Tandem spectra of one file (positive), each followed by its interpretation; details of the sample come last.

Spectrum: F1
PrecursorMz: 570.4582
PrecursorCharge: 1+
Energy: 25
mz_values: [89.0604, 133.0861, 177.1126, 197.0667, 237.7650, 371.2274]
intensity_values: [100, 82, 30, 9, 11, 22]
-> Likely formula C29H60O9 ([M+NH4]+, ion C29H64NO9+). Likely class: Organooxygen compounds. (p = 0.95). Observed at 20.4 min.
Candidates for C29H60O9 [M+NH4]+, with the chance of each: CCCCCCCCCCCC(C)OCCOCCOCCOCCOCCOCCOCCOCCO, p=0.26; CCCCCCCCCCCCCOCCOCCOCCOCCOCCOCCOCCOCCO, p=0.14; CCCCCCCCCCC(CC)OCCOCCOCCOCCOCCOCCOCCOCCO (in silico), p=0.04; CCCCCCC(CCCCCC)OCCOCCOCCOCCOCCOCCOCCOCCO (in silico), p=0.03; other, p=0.53
Fragment ions: 89.0604: C4H9O2+; 133.0861: C6H13O3+; 177.1126: C8H17O4+; 197.0667: C6H13O7+

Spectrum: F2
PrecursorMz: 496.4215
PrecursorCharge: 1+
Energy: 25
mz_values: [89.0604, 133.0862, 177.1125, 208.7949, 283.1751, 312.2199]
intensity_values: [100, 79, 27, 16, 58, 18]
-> Likely formula C26H54O7 ([M+NH4]+, ion C26H58NO7+). Likely class: Organooxygen compounds. (p = 0.90). Observed at 20.4 min.
Candidates for C26H54O7 [M+NH4]+, with the chance of each: 3,6,9,12,15,18-Hexaoxadotriacontan-1-ol, CCCCCCCCCCCCCCOCCOCCOCCOCCOCCOCCO, p=0.30; CCCCCCCCCCCCC(C)OCCOCCOCCOCCOCCOCCO (in silico), p=0.07; other, p=0.63

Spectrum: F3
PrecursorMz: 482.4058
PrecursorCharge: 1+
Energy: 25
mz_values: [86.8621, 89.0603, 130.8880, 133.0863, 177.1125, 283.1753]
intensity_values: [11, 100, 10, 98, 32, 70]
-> Likely formula C25H52O7 ([M+NH4]+, ion C25H56NO7+). Likely class: Organooxygen compounds. (p = 0.93). Observed at 20.4 min.
Candidates for C25H52O7 [M+NH4]+, with the chance of each: CCCCCCCCCCCCCOCCOCCOCCOCCOCCOCCO, p=0.28; CCCCCCCCCCCC(C)OCCOCCOCCOCCOCCOCCO (in silico), p=0.06; other, p=0.66

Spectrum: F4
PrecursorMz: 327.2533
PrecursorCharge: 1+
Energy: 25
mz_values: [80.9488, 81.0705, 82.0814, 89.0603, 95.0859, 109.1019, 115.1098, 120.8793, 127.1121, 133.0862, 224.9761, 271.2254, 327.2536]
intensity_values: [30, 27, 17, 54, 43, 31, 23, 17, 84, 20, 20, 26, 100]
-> Ion formula C19H35O4+; adduct and structure open. (p = 1.00). Observed at 20.4 min.
Fragment ions: 81.0705: C6H9+; 95.0859: C7H11+; 109.1019: C8H13+; 127.1121: C8H15O+; 327.2536: C19H35O4+ precursor

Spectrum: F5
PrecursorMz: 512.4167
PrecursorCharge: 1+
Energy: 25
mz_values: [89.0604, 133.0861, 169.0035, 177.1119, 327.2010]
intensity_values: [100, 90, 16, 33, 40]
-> Likely formula C26H54O8 ([M+NH4]+, ion C26H58NO8+). Likely class: Organooxygen compounds. (p = 0.96). Observed at 20.4 min.
Candidates for C26H54O8 [M+NH4]+, with the chance of each: Dodecylheptaglycol, CCCCCCCCCCCCOCCOCCOCCOCCOCCOCCOCCO, p=0.30; CCCCCCCCCCC(C)OCCOCCOCCOCCOCCOCCOCCO (in silico), p=0.05; other, p=0.65
Fragment ions: 89.0604: C4H9O2+; 133.0861: C6H13O3+

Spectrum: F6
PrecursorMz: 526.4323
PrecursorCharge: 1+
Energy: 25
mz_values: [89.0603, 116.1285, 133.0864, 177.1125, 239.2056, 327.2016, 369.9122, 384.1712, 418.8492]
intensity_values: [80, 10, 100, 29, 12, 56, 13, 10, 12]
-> Likely formula C27H56O8 ([M+NH4]+, ion C27H60NO8+). Likely class: Organooxygen compounds. (p = 0.96). Observed at 20.5 min.
Candidates for C27H56O8 [M+NH4]+, with the chance of each: CCCCCCCCCCCCCOCCOCCOCCOCCOCCOCCOCCO, p=0.19; CCCCCCCCCCCC(C)OCCOCCOCCOCCOCCOCCOCCO (in silico), p=0.10; other, p=0.71

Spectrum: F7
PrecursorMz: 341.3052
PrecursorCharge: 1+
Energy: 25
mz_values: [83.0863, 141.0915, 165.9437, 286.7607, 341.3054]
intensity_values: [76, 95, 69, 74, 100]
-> Ion formula C21H41O3+; adduct and structure open. (p = 0.92). Observed at 20.5 min.
Fragment ions: 83.0863: C6H11+; 141.0915: C8H13O2+; 341.3054: C21H41O3+ precursor

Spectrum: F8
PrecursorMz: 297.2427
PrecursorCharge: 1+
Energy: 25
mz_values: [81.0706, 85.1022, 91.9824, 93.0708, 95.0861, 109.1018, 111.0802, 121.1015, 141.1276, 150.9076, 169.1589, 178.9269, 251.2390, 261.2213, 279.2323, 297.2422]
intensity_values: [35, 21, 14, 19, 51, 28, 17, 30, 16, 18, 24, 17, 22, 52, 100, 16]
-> Ion formula C18H33O3+; adduct and structure open. (p = 1.00). Observed at 20.5 min.
Fragment ions: 81.0706: C6H9+; 85.1022: C6H13+; 93.0708: C7H9+; 95.0861: C7H11+; 109.1018: C8H13+ (C10H20O3 lost); 111.0802: C7H11O+ (C11H22O2 lost); 121.1015: C9H13+ (C9H20O3 lost); 141.1276: C9H17O+ (C9H16O2 lost); 169.1589: C11H21O+ (C7H12O2 lost); 251.2390: C17H31O+ (CH2O2 lost); 279.2323: C18H31O2+ (H2O lost); 297.2422: C18H33O3+ precursor

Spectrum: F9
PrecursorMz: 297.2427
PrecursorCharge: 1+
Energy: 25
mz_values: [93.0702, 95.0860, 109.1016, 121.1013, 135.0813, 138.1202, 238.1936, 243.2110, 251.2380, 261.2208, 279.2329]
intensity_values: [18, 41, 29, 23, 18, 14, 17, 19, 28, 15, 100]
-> Ion formula C18H33O3+; adduct and structure open. (p = 1.00). Observed at 20.6 min.
Fragment ions: 93.0702: C7H9+; 95.0860: C7H11+; 109.1016: C8H13+ (C10H20O3 lost); 121.1013: C9H13+ (C9H20O3 lost); 135.0813: C9H11O+ (C9H22O2 lost); 243.2110: C18H27+ (3 H2O lost); 251.2380: C17H31O+ (CH2O2 lost); 279.2329: C18H31O2+ (H2O lost)

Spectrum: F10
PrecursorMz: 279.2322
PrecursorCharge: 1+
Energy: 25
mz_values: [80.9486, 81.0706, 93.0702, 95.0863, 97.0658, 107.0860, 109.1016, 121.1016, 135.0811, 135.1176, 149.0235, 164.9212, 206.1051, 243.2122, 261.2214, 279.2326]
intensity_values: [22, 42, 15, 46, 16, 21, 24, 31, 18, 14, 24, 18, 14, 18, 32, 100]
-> Ion formula C18H31O2+; adduct and structure open. (p = 1.00). Observed at 20.7 min.
Fragment ions: 81.0706: C6H9+ (C12H22O2 lost); 93.0702: C7H9+ (C11H22O2 lost); 95.0863: C7H11+ (C11H20O2 lost); 97.0658: C6H9O+ (C12H22O lost); 107.0860: C8H11+ (C10H20O2 lost); 109.1016: C8H13+ (C10H18O2 lost); 121.1016: C9H13+ (C9H18O2 lost); 135.0811: C9H11O+ (C9H20O lost); 135.1176: C10H15+ (C8H16O2 lost); 243.2122: C18H27+ (2 H2O lost); 279.2326: C18H31O2+ precursor

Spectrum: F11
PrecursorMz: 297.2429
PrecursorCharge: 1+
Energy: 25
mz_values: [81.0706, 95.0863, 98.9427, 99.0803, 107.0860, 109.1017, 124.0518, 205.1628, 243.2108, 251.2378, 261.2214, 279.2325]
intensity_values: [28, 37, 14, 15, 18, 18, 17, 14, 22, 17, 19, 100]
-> Ion formula C18H33O3+; adduct and structure open. (p = 1.00). Observed at 21.1 min.
Fragment ions: 81.0706: C6H9+; 95.0863: C7H11+; 99.0803: C6H11O+ (C12H22O2 lost); 107.0860: C8H11+ (C10H22O3 lost); 109.1017: C8H13+ (C10H20O3 lost); 124.0518: C7H8O2+•; 251.2378: C17H31O+ (CH2O2 lost); 279.2325: C18H31O2+ (H2O lost)

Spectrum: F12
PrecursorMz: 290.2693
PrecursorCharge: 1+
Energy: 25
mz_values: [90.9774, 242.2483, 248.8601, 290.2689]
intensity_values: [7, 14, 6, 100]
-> Ion formula C16H36NO3+; adduct and structure open. (p = 0.92). Observed at 21.2 min.
Candidates for C16H32O3 [M+NH4]+, with the chance of each: 16-hydroxypalmitic acid, O=C(O)CCCCCCCCCCCCCCCO, p=0.10; other, p=0.90
Fragment ions: 242.2483: C15H32NO+ (CH4O2 lost); 290.2689: C16H36NO3+ precursor

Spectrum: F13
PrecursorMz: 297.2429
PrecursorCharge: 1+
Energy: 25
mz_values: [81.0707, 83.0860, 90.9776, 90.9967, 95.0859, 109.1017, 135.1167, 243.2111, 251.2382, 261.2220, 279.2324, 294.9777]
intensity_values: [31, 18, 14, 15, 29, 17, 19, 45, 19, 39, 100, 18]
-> Ion formula C18H33O3+; adduct and structure open. (p = 1.00). Observed at 21.3 min.
Fragment ions: 81.0707: C6H9+; 83.0860: C6H11+; 95.0859: C7H11+; 109.1017: C8H13+ (C10H20O3 lost); 135.1167: C10H15+ (C8H18O3 lost); 243.2111: C18H27+ (3 H2O lost); 251.2382: C17H31O+ (CH2O2 lost); 261.2220: C18H29O+ (2 H2O lost); 279.2324: C18H31O2+ (H2O lost)

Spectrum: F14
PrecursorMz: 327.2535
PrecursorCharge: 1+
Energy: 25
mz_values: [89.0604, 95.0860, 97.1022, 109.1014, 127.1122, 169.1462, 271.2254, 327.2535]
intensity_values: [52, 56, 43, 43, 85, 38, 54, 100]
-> Ion formula C19H35O4+; adduct and structure open. (p = 1.00). Observed at 21.3 min.
Fragment ions: 95.0860: C7H11+; 97.1022: C7H13+; 109.1014: C8H13+; 127.1122: C8H15O+; 327.2535: C19H35O4+ precursor

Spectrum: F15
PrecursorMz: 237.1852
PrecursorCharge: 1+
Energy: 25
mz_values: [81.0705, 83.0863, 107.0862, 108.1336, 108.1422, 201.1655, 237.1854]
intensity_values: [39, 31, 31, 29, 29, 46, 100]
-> Ion formula C15H25O2+; adduct and structure open. (p = 0.98). Observed at 21.3 min.
Fragment ions: 81.0705: C6H9+ (C9H16O2 lost); 83.0863: C6H11+ (C9H14O2 lost); 107.0862: C8H11+ (C7H14O2 lost); 201.1655: C15H21+ (2 H2O lost); 237.1854: C15H25O2+ precursor

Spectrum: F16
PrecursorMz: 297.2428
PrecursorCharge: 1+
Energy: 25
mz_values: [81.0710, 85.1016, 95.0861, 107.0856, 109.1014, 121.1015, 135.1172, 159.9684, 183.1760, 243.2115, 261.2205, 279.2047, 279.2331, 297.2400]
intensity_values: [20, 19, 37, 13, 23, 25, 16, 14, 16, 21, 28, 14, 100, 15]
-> Ion formula C18H33O3+; adduct and structure open. (p = 1.00). Observed at 21.6 min.
Fragment ions: 81.0710: C6H9+; 85.1016: C6H13+; 95.0861: C7H11+; 107.0856: C8H11+ (C10H22O3 lost); 109.1014: C8H13+ (C10H20O3 lost); 121.1015: C9H13+ (C9H20O3 lost); 135.1172: C10H15+ (C8H18O3 lost); 183.1760: C12H23O+ (C6H10O2 lost); 243.2115: C18H27+ (3 H2O lost); 279.2331: C18H31O2+ (H2O lost)

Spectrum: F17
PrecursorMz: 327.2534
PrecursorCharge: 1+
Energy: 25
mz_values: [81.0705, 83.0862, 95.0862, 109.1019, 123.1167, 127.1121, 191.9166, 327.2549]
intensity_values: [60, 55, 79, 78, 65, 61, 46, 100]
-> Ion formula C19H35O4+; adduct and structure open. (p = 1.00). Observed at 21.6 min.
Candidates for C19H36O5 [M+H-H2O]+, with the chance of each: bempedoic acid, CC(C)(CCCCCC(O)CCCCCC(C)(C)C(=O)O)C(=O)O, p=0.10; other, p=0.90
Fragment ions: 81.0705: C6H9+; 83.0862: C6H11+; 95.0862: C7H11+; 109.1019: C8H13+; 123.1167: C9H15+; 127.1121: C8H15O+; 327.2549: C19H35O4+ precursor

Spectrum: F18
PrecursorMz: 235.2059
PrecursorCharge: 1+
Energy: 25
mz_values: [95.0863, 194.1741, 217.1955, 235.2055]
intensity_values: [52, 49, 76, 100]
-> Ion formula C16H27O+; adduct and structure open. (p = 0.96). Observed at 21.7 min.
Candidates for C16H26O [M+H]+, with the chance of each: 2-butyl-4-prop-2-enyl-1-oxaspiro[4.5]dec-3-ene, C=CCC1=CC(CCCC)OC12CCCCC2, p=0.27; C=C1C2CC(CC2C2CCCC(O)C2)C1(C)C, p=0.09; CC12CCCC3CC1C1(CCCC1)C(O)C32C, p=0.06; other, p=0.58
Fragment ions: 95.0863: C7H11+ (C9H16O lost); 217.1955: C16H25+ (H2O lost); 235.2055: C16H27O+ precursor

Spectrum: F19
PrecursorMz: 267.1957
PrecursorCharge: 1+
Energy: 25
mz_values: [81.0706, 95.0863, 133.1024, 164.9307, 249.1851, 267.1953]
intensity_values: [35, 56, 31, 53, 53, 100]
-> Ion formula C16H27O3+; adduct and structure open. (p = 0.97). Observed at 21.8 min.
Candidates for C16H26O3 [M+H]+, with the chance of each: Malfilanol B, COC(=O)C1=CC2CC(C)(C)CCC(C)(O)C2CC1, p=0.12; CC1CCC2C(C)C(C)OC3OC4(C)CCC1C32O4, p=0.05; COC(=O)C1=CC2C(C(C)CO)CCC(C)C2CC1, p=0.03; other, p=0.80
Fragment ions: 81.0706: C6H9+ (C10H18O3 lost); 95.0863: C7H11+ (C9H16O3 lost); 133.1024: C10H13+ (C6H14O3 lost); 267.1953: C16H27O3+ precursor

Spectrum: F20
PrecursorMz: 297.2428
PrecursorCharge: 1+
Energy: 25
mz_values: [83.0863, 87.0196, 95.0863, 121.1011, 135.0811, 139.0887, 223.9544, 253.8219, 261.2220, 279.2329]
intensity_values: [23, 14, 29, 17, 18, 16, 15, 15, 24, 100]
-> Ion formula C18H33O3+; adduct and structure open. (p = 1.00). Observed at 21.8 min.
Fragment ions: 83.0863: C6H11+; 95.0863: C7H11+; 121.1011: C9H13+ (C9H20O3 lost); 135.0811: C9H11O+ (C9H22O2 lost); 261.2220: C18H29O+ (2 H2O lost); 279.2329: C18H31O2+ (H2O lost)

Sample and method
Organism or sample type: Homo sapiens
Instrument: Thermo Q Exactive Orbitrap
This injection: blank or medium control
Medium: DMEM with 10% fetal bovine serum
Strain: RCC4
Method: positive ion mode
Material: renal cancer cells
Extract: methanol-chloroform lipid extraction
Genotype: control shRNA (shNC)
Project: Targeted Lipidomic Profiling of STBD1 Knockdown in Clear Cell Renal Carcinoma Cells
